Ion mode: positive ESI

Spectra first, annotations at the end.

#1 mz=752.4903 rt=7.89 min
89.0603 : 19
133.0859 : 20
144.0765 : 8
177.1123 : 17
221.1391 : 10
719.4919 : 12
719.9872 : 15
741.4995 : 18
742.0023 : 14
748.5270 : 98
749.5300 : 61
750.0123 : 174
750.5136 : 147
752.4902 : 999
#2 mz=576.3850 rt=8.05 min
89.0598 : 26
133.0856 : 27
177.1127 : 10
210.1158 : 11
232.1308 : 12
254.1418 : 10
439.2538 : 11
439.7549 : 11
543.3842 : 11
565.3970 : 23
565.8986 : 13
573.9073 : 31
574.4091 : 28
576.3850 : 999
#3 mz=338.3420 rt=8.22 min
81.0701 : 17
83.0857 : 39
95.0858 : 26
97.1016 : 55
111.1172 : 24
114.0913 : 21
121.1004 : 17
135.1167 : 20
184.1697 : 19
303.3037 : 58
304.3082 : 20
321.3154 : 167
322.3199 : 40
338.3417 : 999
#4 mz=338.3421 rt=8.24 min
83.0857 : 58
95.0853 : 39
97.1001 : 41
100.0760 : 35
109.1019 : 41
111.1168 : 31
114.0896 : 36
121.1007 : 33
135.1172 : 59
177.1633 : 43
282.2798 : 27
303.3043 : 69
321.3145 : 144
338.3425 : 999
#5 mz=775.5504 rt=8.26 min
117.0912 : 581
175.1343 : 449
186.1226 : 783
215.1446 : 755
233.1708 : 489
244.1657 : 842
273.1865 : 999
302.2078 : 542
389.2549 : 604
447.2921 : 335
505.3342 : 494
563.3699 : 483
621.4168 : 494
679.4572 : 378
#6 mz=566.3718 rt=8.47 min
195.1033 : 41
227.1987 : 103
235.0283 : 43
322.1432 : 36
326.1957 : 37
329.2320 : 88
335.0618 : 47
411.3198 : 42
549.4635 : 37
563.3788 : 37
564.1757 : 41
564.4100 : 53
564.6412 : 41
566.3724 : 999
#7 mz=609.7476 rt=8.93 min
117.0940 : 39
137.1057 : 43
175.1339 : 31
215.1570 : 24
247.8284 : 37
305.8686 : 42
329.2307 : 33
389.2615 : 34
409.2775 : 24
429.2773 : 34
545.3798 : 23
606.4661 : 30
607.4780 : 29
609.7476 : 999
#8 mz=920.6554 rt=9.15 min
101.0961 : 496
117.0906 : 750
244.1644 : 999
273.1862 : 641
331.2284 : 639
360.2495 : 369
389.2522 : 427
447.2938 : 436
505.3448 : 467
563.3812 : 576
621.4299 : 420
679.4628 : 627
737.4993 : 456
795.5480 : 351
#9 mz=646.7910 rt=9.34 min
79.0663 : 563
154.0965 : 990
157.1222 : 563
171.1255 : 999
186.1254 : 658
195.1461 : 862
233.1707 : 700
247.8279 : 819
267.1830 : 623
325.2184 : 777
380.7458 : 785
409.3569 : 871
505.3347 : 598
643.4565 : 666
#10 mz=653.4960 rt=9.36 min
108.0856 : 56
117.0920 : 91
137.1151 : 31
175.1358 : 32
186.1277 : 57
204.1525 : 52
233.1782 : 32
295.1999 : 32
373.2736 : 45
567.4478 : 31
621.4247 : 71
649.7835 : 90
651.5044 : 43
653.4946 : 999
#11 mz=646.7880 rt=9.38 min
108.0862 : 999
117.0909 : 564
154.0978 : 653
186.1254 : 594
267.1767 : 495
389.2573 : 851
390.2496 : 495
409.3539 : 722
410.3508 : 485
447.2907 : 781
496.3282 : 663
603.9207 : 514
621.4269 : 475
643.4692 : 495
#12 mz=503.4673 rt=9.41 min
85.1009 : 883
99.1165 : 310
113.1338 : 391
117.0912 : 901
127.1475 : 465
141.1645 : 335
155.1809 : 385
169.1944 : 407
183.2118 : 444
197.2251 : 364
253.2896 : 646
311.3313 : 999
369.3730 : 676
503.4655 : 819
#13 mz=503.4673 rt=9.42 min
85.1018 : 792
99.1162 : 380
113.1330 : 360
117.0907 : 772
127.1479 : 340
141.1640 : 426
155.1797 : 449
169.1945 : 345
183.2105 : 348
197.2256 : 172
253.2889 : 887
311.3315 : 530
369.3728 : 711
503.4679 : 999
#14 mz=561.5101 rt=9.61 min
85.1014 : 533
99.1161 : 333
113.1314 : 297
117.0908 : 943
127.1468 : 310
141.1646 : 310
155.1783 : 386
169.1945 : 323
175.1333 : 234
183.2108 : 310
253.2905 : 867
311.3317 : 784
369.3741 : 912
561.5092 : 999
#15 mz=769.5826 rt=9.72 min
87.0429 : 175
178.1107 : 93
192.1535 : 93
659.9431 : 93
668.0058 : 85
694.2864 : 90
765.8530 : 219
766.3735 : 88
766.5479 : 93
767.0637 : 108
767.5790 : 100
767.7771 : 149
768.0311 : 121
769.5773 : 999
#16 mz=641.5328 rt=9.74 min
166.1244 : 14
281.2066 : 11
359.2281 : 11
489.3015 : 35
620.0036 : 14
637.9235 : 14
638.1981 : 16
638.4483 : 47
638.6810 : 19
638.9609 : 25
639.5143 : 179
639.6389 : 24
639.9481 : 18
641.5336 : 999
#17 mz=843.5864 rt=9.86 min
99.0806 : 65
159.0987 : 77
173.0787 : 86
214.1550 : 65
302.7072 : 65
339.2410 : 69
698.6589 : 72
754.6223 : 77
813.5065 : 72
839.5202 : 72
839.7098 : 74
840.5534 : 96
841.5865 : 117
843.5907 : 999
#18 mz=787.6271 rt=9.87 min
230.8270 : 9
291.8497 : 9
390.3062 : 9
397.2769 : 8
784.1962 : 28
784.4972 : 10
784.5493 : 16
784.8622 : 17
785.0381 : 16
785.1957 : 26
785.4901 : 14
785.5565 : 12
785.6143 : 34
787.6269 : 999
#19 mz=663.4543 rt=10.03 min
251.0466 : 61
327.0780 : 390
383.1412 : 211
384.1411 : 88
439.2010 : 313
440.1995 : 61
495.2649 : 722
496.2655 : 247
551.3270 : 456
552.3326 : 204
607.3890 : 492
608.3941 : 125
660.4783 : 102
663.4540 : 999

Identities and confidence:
1 (752.4903): Unassigned.
2 (576.3850): Not annotated.
3 (338.3420): Lipid FA 22:1 amide (C22H43NO, [M+H]+), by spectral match.
Fragment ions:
- 338.3417 = precursor
- 321.3154 = C22H41O+ loss of NH3
- 303.3037 = C22H39+ loss of H2O + NH3
- 184.1697 = C11H22NO+
- 135.1167 = C10H15+
- 121.1004 = C9H13+
- 114.0913 = C6H12NO+
- 111.1172 = C8H15+
- 97.1016 = C7H13+
- 95.0858 = C7H11+
- 83.0857 = C6H11+
- 81.0701 = C6H9+
4 (338.3421): Ion C22H44NO+, likely [M+H]+ of C22H43NO; structure open. Estimated probability 0.96.
Fragment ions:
- 338.3425 = precursor
- 321.3145 = C22H41O+ loss of NH3
- 303.3043 = C22H39+ loss of H2O + NH3
- 282.2798 = C18H36NO+ loss of C4H8
- 177.1633 = C13H21+
- 135.1172 = C10H15+
- 121.1007 = C9H13+
- 111.1168 = C8H15+
- 109.1019 = C8H13+
- 100.0760 = C5H10NO+
- 97.1001 = C7H13+
- 95.0853 = C7H11+
- 83.0857 = C6H11+
5 (775.5504): Unknown.
6 (566.3718): Unknown.
7 (609.7476): Unknown.
8 (920.6554): Unassigned.
9 (646.7910): Not annotated.
10 (653.4960): No confident match or formula.
11 (646.7880): No confident match or formula.
12 (503.4673): Ion C30H63O5+, likely [M+H]+ of C30H62O5; structure open. Likely class: Organooxygen compounds.
Fragment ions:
- 503.4655 = precursor
- 369.3730 = C24H49O2+
- 311.3313 = C21H43O+
- 253.2896 = C18H37+
- 197.2251 = C14H29+
- 183.2118 = C13H27+
- 169.1944 = C12H25+
- 141.1645 = C10H21+
- 127.1475 = C9H19+
- 117.0912 = C6H13O2+
- 99.1165 = C7H15+
- 85.1009 = C6H13+
Candidates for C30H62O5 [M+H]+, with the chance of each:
- 0.13 CCCCCCCCCCCCCCCCCCOCC(C)OCC(C)OCC(C)OCC(C)O
- 0.06 2-[2-[2-(2-octadecoxypropoxy)propoxy]propoxy]propan-1-ol, CCCCCCCCCCCCCCCCCCOC(C)COC(C)COC(C)COC(C)CO
- 0.81 something else
13 (503.4673): Ion C30H63O5+, likely [M+H]+ of C30H62O5; structure open. Estimated probability 0.99.
Fragment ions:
- 503.4679 = precursor
- 369.3728 = C24H49O2+
- 311.3315 = C21H43O+
- 253.2889 = C18H37+
- 197.2256 = C14H29+
- 183.2105 = C13H27+
- 169.1945 = C12H25+
- 155.1797 = C11H23+
- 141.1640 = C10H21+
- 127.1479 = C9H19+
- 117.0907 = C6H13O2+
- 113.1330 = C8H17+
- 99.1162 = C7H15+
- 85.1018 = C6H13+
Candidates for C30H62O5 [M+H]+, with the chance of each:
- 0.13 CCCCCCCCCCCCCCCCCCOCC(C)OCC(C)OCC(C)OCC(C)O
- 0.06 2-[2-[2-(2-octadecoxypropoxy)propoxy]propoxy]propan-1-ol, CCCCCCCCCCCCCCCCCCOC(C)COC(C)COC(C)COC(C)CO
- 0.81 something else
14 (561.5101): Ion C33H69O6+, likely [M+H]+ of C33H68O6; structure open.
Fragment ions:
- 561.5092 = precursor
- 369.3741 = C24H49O2+
- 311.3317 = C21H43O+
- 253.2905 = C18H37+
- 183.2108 = C13H27+
- 175.1333 = C9H19O3+
- 169.1945 = C12H25+
- 155.1783 = C11H23+
- 141.1646 = C10H21+
- 117.0908 = C6H13O2+
- 113.1314 = C8H17+
- 99.1161 = C7H15+
- 85.1014 = C6H13+
Candidates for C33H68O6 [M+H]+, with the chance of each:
- 0.22 CCCCCCCCCCCCCCCCCCOCC(C)OCC(C)OCC(C)OCC(C)OCC(C)O
- 0.09 CCCCCCCCCCCCCCCCCCOC(C)COC(C)COC(C)COC(C)COC(C)CO
- 0.69 something else
15 (769.5826): Unassigned.
16 (641.5328): Unassigned.
17 (843.5864): Unassigned.
18 (787.6271): No annotation.
19 (663.4543): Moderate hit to Tris(2,4-di-tert-butylphenyl)phosphate, CC(C)(C)c1ccc(OP(=O)(Oc2ccc(C(C)(C)C)cc2C(C)(C)C)Oc2ccc(C(C)(C)C)cc2C(C)(C)C)c(C(C)(C)C)c1; C42H63O4P as [M+H]+. The formula is firmer than the structure.
Fragment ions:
- 663.4540 = precursor
- 607.3890 = C38H56O4P+ loss of C4H8
- 551.3270 = C34H48O4P+
- 495.2649 = C30H40O4P+
- 439.2010 = C26H32O4P+
- 383.1412 = C22H24O4P+
- 327.0780 = C18H16O4P+
